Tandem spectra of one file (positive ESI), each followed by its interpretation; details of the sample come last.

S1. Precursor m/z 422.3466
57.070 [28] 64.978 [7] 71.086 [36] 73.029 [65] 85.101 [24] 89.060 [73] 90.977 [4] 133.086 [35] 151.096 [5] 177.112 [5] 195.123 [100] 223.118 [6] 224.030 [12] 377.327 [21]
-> C22H48NO6+; most likely C22H44O6 as [M+NH4]+. No structure assigned. (p = 0.94). Eluted at 6.4 min.
Peak formulas, by exact mass: 57.070 C4H9+ | 71.086 C5H11+ | 73.029 C3H5O2+ | 85.101 C6H13+ | 151.096 C6H15O4+ | 195.123 C8H19O5+ | 223.118 C9H19O6+ | 377.327 C21H45O5+
Structure candidates for C22H44O6 [M+NH4]+, most likely first: CCCCCCCCCCCCCOCCOCCOCCOCCOC=O (in silico) (20%) | none of these (80%)

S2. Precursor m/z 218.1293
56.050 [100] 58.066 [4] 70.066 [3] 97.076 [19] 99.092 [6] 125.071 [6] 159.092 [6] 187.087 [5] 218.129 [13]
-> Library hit: Noramidopyrine; C12H15N3O; [M+H]+; c1cccc(-n2c(=O)c(NC)c(C)n2C)c1. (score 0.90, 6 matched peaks). Eluted at 6.5 min.
Peak formulas, by exact mass: 56.050 C3H6N+ | 58.066 C3H8N+ | 70.066 C4H8N+ | 97.076 C5H9N2+ | 159.092 C10H11N2+ | 218.129 C12H16N3O+ (precursor)

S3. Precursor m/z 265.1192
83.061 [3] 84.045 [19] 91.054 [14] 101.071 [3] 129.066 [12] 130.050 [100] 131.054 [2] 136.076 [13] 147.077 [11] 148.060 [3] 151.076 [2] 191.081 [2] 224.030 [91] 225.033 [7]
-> Best structure, with high confidence: Phenylacetylglutamine, NC(=O)CCC(NC(=O)Cc1ccccc1)C(=O)O (C13H16N2O4, [M+H]+). Likely class: Carboxylic acids and derivatives. (p = 1.00). Eluted at 6.5 min.
Peak formulas, by exact mass: 84.045 C4H6NO+ | 91.054 C7H7+ benzyl/tropylium | 129.066 C5H9N2O2+ | 130.050 C5H8NO3+ from *C(CCC(N)=O)C(=O)O | 136.076 C8H10NO+ from *NC(=O)Cc1ccccc1 | 147.077 C5H11N2O3+ from *NC(CCC(N)=O)C(=O)O
Structure candidates for C13H16N2O4 [M+H]+, most likely first: Phenylacetylglutamine, NC(=O)CCC(NC(=O)Cc1ccccc1)C(=O)O (100%) | none of these (0%)

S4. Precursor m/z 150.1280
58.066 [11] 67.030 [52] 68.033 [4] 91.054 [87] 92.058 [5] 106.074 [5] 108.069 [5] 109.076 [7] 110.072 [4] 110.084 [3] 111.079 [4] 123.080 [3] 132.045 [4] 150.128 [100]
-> The ion is C10H16N+. Likely class: Benzene and substituted derivatives. (p = 1.00). Eluted at 6.6 min.
Peak formulas, by exact mass: 58.066 C3H8N+ | 91.054 C7H7+ | 150.128 C10H16N+ (precursor)

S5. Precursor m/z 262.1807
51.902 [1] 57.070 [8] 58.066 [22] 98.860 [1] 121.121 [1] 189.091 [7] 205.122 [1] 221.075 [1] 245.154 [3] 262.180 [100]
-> The ion is C16H24NO2+. (p = 1.00). Eluted at 6.6 min.
Peak formulas, by exact mass: 57.070 C4H9+ | 58.066 C3H8N+ | 189.091 C12H13O2+ | 205.122 C13H17O2+ | 245.154 C16H21O2+ | 262.180 C16H24NO2+ (precursor)

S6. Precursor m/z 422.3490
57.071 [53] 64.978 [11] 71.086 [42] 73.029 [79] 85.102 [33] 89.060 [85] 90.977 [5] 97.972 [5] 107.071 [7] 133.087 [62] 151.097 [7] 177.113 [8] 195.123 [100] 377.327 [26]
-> C22H48NO6+; most likely C22H44O6 as [M+NH4]+. No structure assigned. (p = 0.94). Eluted at 6.6 min.
Peak formulas, by exact mass: 57.071 C4H9+ | 71.086 C5H11+ | 73.029 C3H5O2+ | 85.102 C6H13+ | 107.071 C4H11O3+ | 151.097 C6H15O4+ | 195.123 C8H19O5+ | 377.327 C21H45O5+
Structure candidates for C22H44O6 [M+NH4]+, most likely first: CCCCCCCCCCCCCOCCOCCOCCOCCOC=O (in silico) (20%) | none of these (80%)

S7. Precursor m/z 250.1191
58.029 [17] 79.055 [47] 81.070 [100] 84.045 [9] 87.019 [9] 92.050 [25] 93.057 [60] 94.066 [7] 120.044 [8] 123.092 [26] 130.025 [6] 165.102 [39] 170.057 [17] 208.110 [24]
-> The ion is C12H16N3O3+. (p = 0.92). Eluted at 6.6 min.
Peak formulas, by exact mass: 58.029 C2H4NO+ | 79.055 C6H7+ | 81.070 C6H9+ | 84.045 C4H6NO+ | 87.019 C2H3N2O2+ | 92.050 C6H6N+ | 93.057 C6H7N+• | 94.066 C6H8N+ | 120.044 C7H6NO+ | 123.092 C7H11N2+ | 130.025 C3H4N3O3+ | 165.102 C9H13N2O+ | 170.057 C6H8N3O3+

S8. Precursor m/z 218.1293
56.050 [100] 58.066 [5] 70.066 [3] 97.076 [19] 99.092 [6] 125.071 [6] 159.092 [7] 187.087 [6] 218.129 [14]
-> Putatively Noramidopyrine (C12H15N3O, [M+H]+): CNc1c(C)n(C)n(-c2ccccc2)c1=O. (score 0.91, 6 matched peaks). Eluted at 6.6 min.
Peak formulas, by exact mass: 56.050 C3H6N+ | 58.066 C3H8N+ | 70.066 C4H8N+ | 97.076 C5H9N2+ | 159.092 C10H11N2+ | 218.129 C12H16N3O+ (precursor)

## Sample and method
Organism or sample type: Homo sapiens
Instrument: Q Exactive
Preparation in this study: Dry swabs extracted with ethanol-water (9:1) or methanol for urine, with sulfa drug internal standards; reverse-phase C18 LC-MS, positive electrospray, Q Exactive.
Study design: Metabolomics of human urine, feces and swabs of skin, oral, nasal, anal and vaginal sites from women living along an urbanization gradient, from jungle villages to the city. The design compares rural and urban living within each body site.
Clinical group: healthy
Method: C18 positive ESI, Q Exactive
Material: urine
Extract: methanol
Title: Amerindians UrbanizationGradient
Tags: feces, urine, skin, urban
